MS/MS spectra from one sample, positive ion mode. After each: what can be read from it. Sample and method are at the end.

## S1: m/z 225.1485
81.0341|999 (C5H5O+)
193.1224|679 (C12H17O2+ loss of CH4O)
95.0496|439 (C6H7O+)
83.0861|432 (C6H11+)
81.0705|377 (C6H9+)
105.0703|295 (C8H9+)
91.0548|290 (C7H7+)
83.0497|280 (C5H7O+)
95.0860|264 (C7H11+)
157.1012|223 (C12H13+ loss of CH8O3)
175.1118|220 (C12H15O+ loss of CH6O2)
79.0549|209 (C6H7+)
119.0858|203 (C9H11+)
147.1169|177 (C11H15+ loss of C2H6O3)
111.0808|149 (C7H11O+)
93.0704|149 (C7H9+)
131.0857|144 (C10H11+ loss of C3H10O3)
133.1014|139 (C10H13+ loss of C3H8O3)
129.0701|129 (C10H9+ loss of C3H12O3)
109.1015|120 (C8H13+)
97.1017|110 (C7H13+)
107.0859|107 (C8H11+)
Call: Ion C13H21O3+, likely [M+H]+ of C13H20O3; structure open. Confidence 0.97. It comes off at 11.9 min.
Ranked candidates for C13H20O3 [M+H]+: methyl 8-(furan-2-yl)octanoate, COC(=O)CCCCCCCc1ccco1, p=0.18; none of these, p=0.82

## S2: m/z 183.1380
109.1015|999 (C8H13+ loss of C3H6O2)
81.0705|747 (C6H9+)
111.0443|594 (C6H7O2+ loss of C5H12)
83.0497|464 (C5H7O+)
133.1012|380 (C10H13+ loss of CH6O2)
123.1170|320 (C9H15+ loss of C2H4O2)
107.0859|273 (C8H11+ loss of C3H8O2)
105.0702|252 (C8H9+ loss of C3H10O2)
151.1118|246 (C10H15O+ loss of CH4O)
112.0522|231
129.0547|180
85.0654|175 (C5H9O+ loss of C6H10O)
73.0655|174 (C4H9O+)
101.0601|164 (C5H9O2+ loss of C6H10)
91.0547|159 (C7H7+ loss of C4H12O2)
95.0860|123 (C7H11+ loss of C4H8O2)
93.0703|121 (C7H9+ loss of C4H10O2)
79.0548|120 (C6H7+)
95.0496|99 (C6H7O+ loss of C5H12O)
109.0651|94 (C7H9O+ loss of C4H10O)
123.0806|87 (C8H11O+ loss of C3H8O)
118.9676|87
Call: The ion is C11H19O2+. Confidence 1.00. It comes off at 11.9 min.

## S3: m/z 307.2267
291.1955|999 (C18H27O3+ loss of CH4)
277.2161|581 (C18H29O2+ loss of CH2O)
105.0703|474 (C8H9+)
81.0705|443 (C6H9+)
95.0860|401 (C7H11+)
93.0704|396 (C7H9+)
107.0859|315 (C8H11+)
79.0548|271 (C6H7+)
109.1015|266 (C8H13+)
121.1014|235 (C9H13+)
156.0809|201
138.0550|192
91.0547|190 (C7H7+)
135.1169|187 (C10H15+)
119.0858|181 (C9H11+)
133.1013|178 (C10H13+)
193.1225|171 (C12H17O2+)
151.1119|167 (C10H15O+)
123.0443|161 (C7H7O2+)
99.0809|161 (C6H11O+)
83.0861|155 (C6H11+)
147.1169|155 (C11H15+)
Call: The ion is C19H31O3+. Confidence 1.00. It comes off at 12.0 min.

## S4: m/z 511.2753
70.0659|999 (C4H8N+)
283.1289|126 (C13H19N2O5+)
511.2736|121 (C24H39N4O8+ precursor)
366.1576|118 (C21H22N2O4+•)
229.1549|95 (C11H21N2O3+)
160.0758|57 (C10H10NO+)
326.2074|55 (C16H28N3O4+)
105.0703|28
182.0816|28
109.1014|21
Call: Ion C24H39N4O8+, likely [M+H]+ of C24H38N4O8; structure open. Confidence 0.93. It comes off at 12.0 min.

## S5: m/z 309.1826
193.1225|999 (C12H17O2+)
309.1831|970 (C19H26NaO2+ precursor)
81.0705|412 (C6H9+)
105.0703|370 (C8H9+)
109.1016|359 (C8H13+)
277.2162|337
133.1013|287 (C10H13+)
107.0859|262 (C8H11+)
93.0704|253 (C7H9+)
95.0860|234 (C7H11+)
151.1119|187 (C10H15O+)
79.0549|183 (C6H7+)
121.1014|165 (C9H13+)
91.0547|164 (C7H7+)
111.1172|156 (C8H15+)
119.0858|116 (C9H11+)
99.0809|111 (C6H11O+)
123.1171|111 (C9H15+)
71.0863|110 (C5H11+)
135.1169|108 (C10H15+)
81.0341|108 (C5H5O+)
83.0498|101 (C5H7O+)
Call: The ion is C19H26NaO2+. Another ion of the same compound would help confirm this. Confidence 0.92. It comes off at 12.0 min.

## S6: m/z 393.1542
259.0966|999 (C15H15O4+)
231.1017|637 (C14H15O3+)
177.0547|554 (C10H9O3+)
203.1068|470 (C13H15O2+)
235.0601|428 (C12H11O5+)
347.1490|414 (C19H23O6+ loss of CH2O2)
233.0809|351 (C13H13O4+)
277.1071|337 (C15H17O5+)
205.0497|309 (C11H9O4+)
215.1068|220 (C14H15O2+)
207.0653|183 (C11H11O4+)
213.0911|180 (C14H13O2+)
191.0340|169 (C10H7O4+)
179.0340|155 (C9H7O4+)
186.0915|133
189.0912|122 (C12H13O2+)
219.0652|102 (C12H11O4+)
155.0106|101
175.0754|94 (C11H11O2+)
241.0856|85 (C15H13O3+)
105.0702|70 (C8H9+)
309.1212|64
Call: Ion C20H25O8+, likely [M+H]+ of C20H24O8; structure open. Confidence 0.78. It comes off at 12.1 min.

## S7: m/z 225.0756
225.0756|999 (C11H13O5+ precursor)
105.0703|649 (C8H9+)
95.0860|130 (C7H11+)
83.0134|121 (C4H3O2+)
81.0705|114 (C6H9+)
91.0547|112 (C7H7+)
119.0495|81 (C8H7O+)
95.0496|80 (C6H7O+)
179.0702|79 (C10H11O3+ loss of CH2O2)
81.0340|78 (C5H5O+)
109.1016|74 (C8H13+)
83.0862|71
79.0548|67 (C6H7+)
93.0341|65 (C6H5O+)
148.0521|63
193.1224|56
151.0755|55 (C9H11O2+ loss of C2H2O3)
207.0647|49
93.0704|49 (C7H9+)
163.0753|49 (C10H11O2+ loss of CH2O3)
181.1334|48
197.0957|48
Call: Ion C11H13O5+, likely [M+H]+ of C11H12O5; structure open. Confidence 0.94. It comes off at 12.1 min.
Ranked candidates for C11H12O5 [M+H]+: COc1c(CO)c(C=CC=O)oc(=O)c1C (in silico), p=0.09; Multiforisin A, CC=Cc1oc(=O)c(CO)c(OC)c1C=O, p=0.03; none of these, p=0.88

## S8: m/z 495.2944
109.0288|999 (C6H5O2+)
293.2111|963 (C18H29O3+)
109.1016|627 (C8H13+)
95.0496|506 (C6H7O+)
151.1118|395 (C10H15O+)
133.1013|354 (C10H13+)
81.0705|271 (C6H9+)
107.0859|247 (C8H11+)
226.1590|234
183.1380|222 (C11H19O2+)
81.0341|205 (C5H5O+)
223.1328|202 (C13H19O3+)
123.1171|202 (C9H15+)
127.1119|200 (C8H15O+)
105.0703|199 (C8H9+)
495.2930|196 (C27H43O8+ precursor)
163.1118|177 (C11H15O+)
285.1961|169
127.0392|159 (C6H7O3+)
149.0962|154 (C10H13O+)
93.0704|137 (C7H9+)
275.2007|124 (C18H27O2+)
Call: The ion is C27H43O8+. Confidence 0.91. It comes off at 12.2 min.

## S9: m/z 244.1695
244.1695|999 (C16H22NO+ precursor)
174.0913|986 (C11H12NO+ loss of C5H10)
226.1590|956 (C16H20N+ loss of H2O)
168.0807|362
170.0964|360 (C12H12N+ loss of C4H10O)
169.0886|354 (C12H11N+•)
144.0808|286 (C10H10N+)
132.0809|276 (C9H10N+)
156.0807|271 (C11H10N+ loss of C5H12O)
130.0652|230 (C9H8N+)
184.1121|217 (C13H14N+ loss of C3H8O)
182.0964|150 (C13H12N+ loss of C3H10O)
183.1043|142 (C13H13N+•)
129.0699|78 (C10H9+)
158.0964|74 (C11H12N+ loss of C5H10O)
155.0728|63
202.1588|63 (C14H20N+ loss of C2H2O)
162.0913|58 (C10H12NO+ loss of C6H10)
154.0650|58
197.1200|54
216.0481|52
118.0653|52 (C8H8N+)
Call: Ion C16H22NO+, likely [M+H]+ of C16H21NO; structure open. Confidence 0.83. It comes off at 12.4 min.

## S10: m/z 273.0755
273.0757|999 (C15H13O5+ precursor)
231.0652|954 (C13H11O4+ loss of C2H2O)
255.0651|199 (C15H11O4+ loss of H2O)
95.0860|181
203.0703|180 (C12H11O3+ loss of C3H2O2)
81.0705|164
107.0859|160
105.0703|154 (C8H9+)
149.1325|150
109.1015|147
163.1481|131
121.1014|126
216.0417|117 (C12H8O4+•)
93.0704|98 (C7H9+)
123.1171|93
135.1170|92
177.1638|70
230.0572|68
144.0444|63
217.1951|52
147.1168|48
83.0861|47
Call: The ion is C15H13O5+. Confidence 0.97. It comes off at 12.4 min.

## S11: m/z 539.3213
539.3189|999 (C27H48NaO9+ precursor)
409.2561|337 (C21H38NaO6+)
339.1785|204 (C16H28NaO6+)
231.1380|138 (C15H19O2+)
85.0290|133 (C4H5O2+)
223.1305|132 (C11H20NaO3+)
153.0523|129 (C6H10NaO3+)
161.0598|117 (C10H9O2+)
315.1590|112
507.2744|84
209.1147|80 (C10H18NaO3+)
109.1015|78 (C8H13+)
384.1078|39
369.0852|38
127.1119|37 (C8H15O+)
81.0705|30 (C6H9+)
311.1461|30
187.0753|29 (C12H11O2+)
105.0702|28 (C8H9+)
133.1012|26 (C10H13+)
240.2318|26
71.0499|23 (C4H7O+)
Call: Ion C27H48NaO9+, likely [M+Na]+ of C27H48O9; structure open. Confidence 0.97. It comes off at 12.4 min.

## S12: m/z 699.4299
699.4302|999 (C35H64NaO12+ precursor)
169.1224|233 (C10H17O2+)
123.1171|164 (C9H15+)
109.1015|160 (C8H13+)
81.0705|146 (C6H9+)
239.1256|105 (C11H20NaO4+)
425.2504|90
127.1120|85 (C8H15O+)
151.1119|79 (C10H15O+)
209.1145|78 (C10H18NaO3+)
133.1012|77 (C10H13+)
297.1665|75
409.2559|71 (C21H38NaO6+)
483.2922|69
99.0808|68 (C6H11O+)
313.1616|61
611.3757|51
395.2398|50
105.0701|49 (C8H9+)
107.0859|45 (C8H11+)
499.2881|41 (C24H44NaO9+)
159.1017|36 (C8H15O3+)
Call: Ion C35H64NaO12+, likely [M+Na]+ of C35H64O12; structure open. Confidence 0.95. It comes off at 12.5 min.

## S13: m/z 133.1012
105.0703|999 (C8H9+ loss of C2H4)
133.1012|739 (C10H13+ precursor)
91.0547|315 (C7H7+ loss of C3H6)
131.0856|53
79.0548|26
Call: The ion is C10H13+. Confidence 1.00. It comes off at 12.7 min.

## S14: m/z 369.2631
109.1016|999 (C8H13+)
133.1013|569 (C10H13+)
151.1118|513 (C10H15O+)
81.0705|332 (C6H9+)
127.1119|296 (C8H15O+)
123.1171|264 (C9H15+)
107.0859|259 (C8H11+)
105.0703|251 (C8H9+)
183.1380|156 (C11H19O2+)
91.0548|133 (C7H7+)
93.0704|110 (C7H9+)
83.0497|102 (C5H7O+)
79.0548|66 (C6H7+)
95.0496|52 (C6H7O+)
85.0654|50 (C5H9O+)
109.0652|44 (C7H9O+)
169.1225|42 (C10H17O2+)
95.0861|39
83.0862|27
187.1333|26
127.0757|25
81.0341|24
Call: The ion is C21H37O5+. Confidence 0.96. It comes off at 12.7 min.

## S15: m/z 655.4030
655.4032|999 (C33H60NaO11+ precursor)
455.2617|185 (C22H40NaO8+)
409.2566|118 (C21H38NaO6+)
269.1360|108 (C12H22NaO5+)
395.2411|62 (C20H36NaO6+)
223.1308|42 (C11H20NaO3+)
209.1144|40 (C10H18NaO3+)
595.3818|34 (C31H56NaO9+ loss of C2H4O2)
109.1015|30 (C8H13+)
151.1127|16 (C10H15O+)
117.0919|16 (C6H13O2+)
81.0707|15 (C6H9+)
133.1018|15 (C10H13+)
105.0709|14 (C8H9+)
182.0822|13
123.1175|12 (C9H15+)
309.1694|9 (C17H25O5+)
91.0552|8 (C7H7+)
184.0767|8
227.1270|8 (C10H20NaO4+)
95.0500|8 (C6H7O+)
115.0758|8 (C6H11O2+)
Call: Ion C33H60NaO11+, likely [M+Na]+ of C33H60O11; structure open. Class: Fatty Acyls. Confidence 0.97. It comes off at 12.7 min.

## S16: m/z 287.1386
287.1391|999 (C16H19N2O3+ precursor)
139.0867|834 (C7H11N2O+)
243.1493|420 (C15H19N2O+ loss of CO2)
105.0703|273 (C8H9+)
241.1338|155 (C15H17N2O+ loss of CH2O2)
138.0789|124 (C7H10N2O+•)
103.0546|85 (C8H7+)
137.0710|38 (C7H9N2O+)
151.0867|37 (C8H11N2O+)
269.1285|37 (C16H17N2O2+ loss of H2O)
107.0494|37 (C7H7O+)
79.0550|35 (C6H7+)
109.1015|34 (C8H13+)
95.0861|34 (C7H11+)
269.1899|34
110.0842|33
116.0710|32
131.0494|31
213.1385|30
81.0705|29
107.0859|26
129.0700|26
Call: Ion C16H19N2O3+, likely [M+H]+ of C16H18N2O3; structure open. Confidence 0.78. It comes off at 12.8 min.

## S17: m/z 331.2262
331.2257|999 (C21H31O3+ precursor)
271.2055|278 (C19H27O+ loss of C2H4O2)
253.1953|154 (C19H25+ loss of C2H6O3)
105.0703|112 (C8H9+)
189.1272|106 (C13H17O+)
215.1433|96 (C15H19O+)
313.0332|91
107.0860|85 (C8H11+)
163.1119|82 (C11H15O+)
197.1321|76 (C15H17+)
93.0704|73 (C7H9+)
81.0705|67 (C6H9+)
109.1017|65 (C8H13+)
161.1329|58 (C12H17+)
95.0861|53 (C7H11+)
149.0961|50 (C10H13O+)
91.0547|50 (C7H7+)
159.1171|48 (C12H15+)
121.1015|47 (C9H13+)
133.1014|47 (C10H13+)
147.1171|46 (C11H15+)
144.1021|46
Call: Precursor ion composition C21H31O3+; no structure assigned. It comes off at 12.8 min.

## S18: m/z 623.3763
623.3772|999 (C32H56NaO10+ precursor)
269.1358|170 (C12H22NaO5+)
455.2621|105 (C22H40NaO8+)
377.2296|94 (C20H34NaO5+)
191.1046|51 (C10H16NaO2+)
563.3549|27
209.1147|23 (C10H18NaO3+)
395.2410|20 (C20H36NaO6+)
109.1017|15 (C8H13+)
279.1218|12 (C13H20NaO5+)
105.0703|10 (C8H9+)
81.0704|7 (C6H9+)
377.2755|6
95.0497|6
Call: Ion C32H56NaO10+, likely [M+Na]+ of C32H56O10; structure open. Confidence 0.98. It comes off at 12.8 min.

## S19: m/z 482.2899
212.1434|999 (C15H18N+)
293.2111|942 (C18H29O3+)
95.0496|591 (C6H7O+)
258.1488|497 (C16H20NO2+)
307.2266|472 (C19H31O3+)
272.1644|427 (C17H22NO2+)
275.2005|306 (C18H27O2+)
163.1117|271 (C11H15O+)
223.1328|211 (C13H19O3+)
188.0706|156 (C11H10NO2+)
149.0962|128 (C10H13O+)
81.0705|122 (C6H9+)
145.1012|106 (C11H13+)
170.0964|103 (C12H12N+)
95.0860|86 (C7H11+)
83.0861|81 (C6H11+)
79.0549|77 (C6H7+)
165.1274|71 (C11H17O+)
107.0859|70 (C8H11+)
93.0704|65 (C7H9+)
105.0703|65 (C8H9+)
119.0858|64 (C9H11+)
Call: Ion formula probably C29H40NO5+. Confidence 0.79. It comes off at 12.9 min.

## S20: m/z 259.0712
185.0711|999 (C11H9N2O+ loss of C2H2O3)
259.0718|603 (C13H11N2O4+ precursor)
213.0661|362 (C12H9N2O2+ loss of CH2O2)
130.0653|141 (C9H8N+)
231.0766|139 (C12H11N2O3+ loss of CO)
159.0918|103 (C10H11N2+ loss of C3O4)
105.0702|59
195.0551|59 (C12H7N2O+ loss of CH2O2 + H2O)
241.1953|54
157.0758|53 (C10H9N2+)
167.0598|52
241.0609|41 (C13H9N2O3+ loss of H2O)
170.0600|40 (C11H8NO+ loss of C2H3NO3)
131.0857|40
203.1072|40
146.0602|39
231.1018|37
91.0548|35
81.0705|31
132.0810|30
95.0861|27
145.1009|27
Call: The ion is C13H11N2O4+. Confidence 0.97. It comes off at 13.1 min.

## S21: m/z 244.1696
244.1697|999 (C16H22NO+ precursor)
174.0915|961 (C11H12NO+ loss of C5H10)
226.1591|948 (C16H20N+ loss of H2O)
168.0809|351
169.0887|348 (C12H11N+•)
170.0964|340 (C12H12N+ loss of C4H10O)
144.0808|272 (C10H10N+)
156.0809|250 (C11H10N+ loss of C5H12O)
132.0809|243 (C9H10N+)
130.0653|224 (C9H8N+)
184.1122|214 (C13H14N+ loss of C3H8O)
182.0966|145 (C13H12N+ loss of C3H10O)
183.1044|134 (C13H13N+•)
129.0701|73 (C10H9+)
202.1590|63 (C14H20N+ loss of C2H2O)
158.0965|61 (C11H12N+ loss of C5H10O)
197.1199|55
154.0651|52
162.0915|50 (C10H12NO+ loss of C6H10)
118.0655|44 (C8H8N+)
131.0734|42
155.0732|40
Call: Ion C16H22NO+, likely [M+H]+ of C16H21NO; structure open. Confidence 0.83. It comes off at 13.2 min.

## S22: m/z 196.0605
106.0656|999 (C7H8N+ loss of C2H2O4)
150.0551|891 (C8H8NO2+ loss of CH2O2)
196.0604|511 (C9H10NO4+ precursor)
137.0598|439 (C8H9O2+ loss of CHNO2)
134.0602|246 (C8H8NO+ loss of CH2O3)
113.9640|154
122.0604|152 (C7H8NO+ loss of C2H2O3)
79.0549|121 (C6H7+)
124.0760|111 (C7H10NO+ loss of C2O3)
131.9744|104
132.0446|58 (C8H6NO+ loss of CH2O2 + H2O)
152.0707|54 (C8H10NO2+ loss of CO2)
72.9378|52
178.0497|50 (C9H8NO3+ loss of H2O)
83.0134|48 (C4H3O2+)
91.0547|47 (C7H7+)
154.0862|43
168.0657|42 (C8H10NO3+ loss of CO)
94.0656|41 (C6H8N+)
94.0293|37
119.0495|36
96.0448|32
Call: The ion is C9H10NO4+. Confidence 1.00. It comes off at 13.2 min.

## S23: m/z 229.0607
229.0609|999 (C12H9N2O3+ precursor)
201.0660|835 (C11H9N2O2+ loss of CO)
183.0554|203 (C11H7N2O+ loss of CH2O2)
155.0604|116 (C10H7N2+ loss of C2H2O3)
156.0444|107 (C10H6NO+ loss of C2H3NO2)
100.0762|58
Call: Ion C12H9N2O3+, likely [M+H]+ of C12H8N2O3; structure open. Confidence 1.00. It comes off at 13.5 min.
Ranked candidates for C12H8N2O3 [M+H]+: 1-hydroxy-9H-pyrido[3,4-b]indole-3-carboxylic acid, O=C(O)c1cc2c([nH]c3ccccc32)c(O)n1, p=0.15; 4-oxo-1,5-dihydropyrido[3,2-b]indole-2-carboxylic acid, O=C(O)c1cc(=O)c2[nH]c3ccccc3c2[nH]1, p=0.03; none of these, p=0.82

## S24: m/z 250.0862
222.0914|999 (C15H12NO+ loss of CO)
204.0809|777 (C15H10N+ loss of CH2O2)
250.0863|365 (C16H12NO2+ precursor)
232.0758|153 (C16H10NO+ loss of H2O)
105.0339|51 (C7H5O+)
203.0731|24
Call: Ion C16H12NO2+, likely [M+H]+ of C16H11NO2; structure open. Confidence 0.96. It comes off at 13.6 min.

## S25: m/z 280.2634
280.2634|999 (C18H34NO+ precursor)
95.0860|982 (C7H11+)
263.2369|952 (C18H31O+ loss of NH3)
81.0705|899 (C6H9+)
245.2264|772 (C18H29+ loss of H2O + NH3)
109.1015|645 (C8H13+)
83.0861|504 (C6H11+)
97.1016|398 (C7H13+)
123.1171|287 (C9H15+)
133.1013|276 (C10H13+)
121.1014|247 (C9H13+)
93.0704|245 (C7H9+)
147.1169|220 (C11H15+)
107.0859|208 (C8H11+)
161.1325|201
119.0857|200 (C9H11+)
135.1169|192 (C10H15+)
149.1326|180 (C11H17+)
163.1482|174 (C12H19+)
105.0702|166 (C8H9+)
175.1482|165
179.1794|159 (C13H23+)
Call: The ion is C18H34NO+. Class: Fatty Acyls. Confidence 0.99. It comes off at 13.7 min.

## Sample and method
Study organism: Streptomyces
Acquired on: Q Exactive
Genotype: wild type
Extract: methanol
Project: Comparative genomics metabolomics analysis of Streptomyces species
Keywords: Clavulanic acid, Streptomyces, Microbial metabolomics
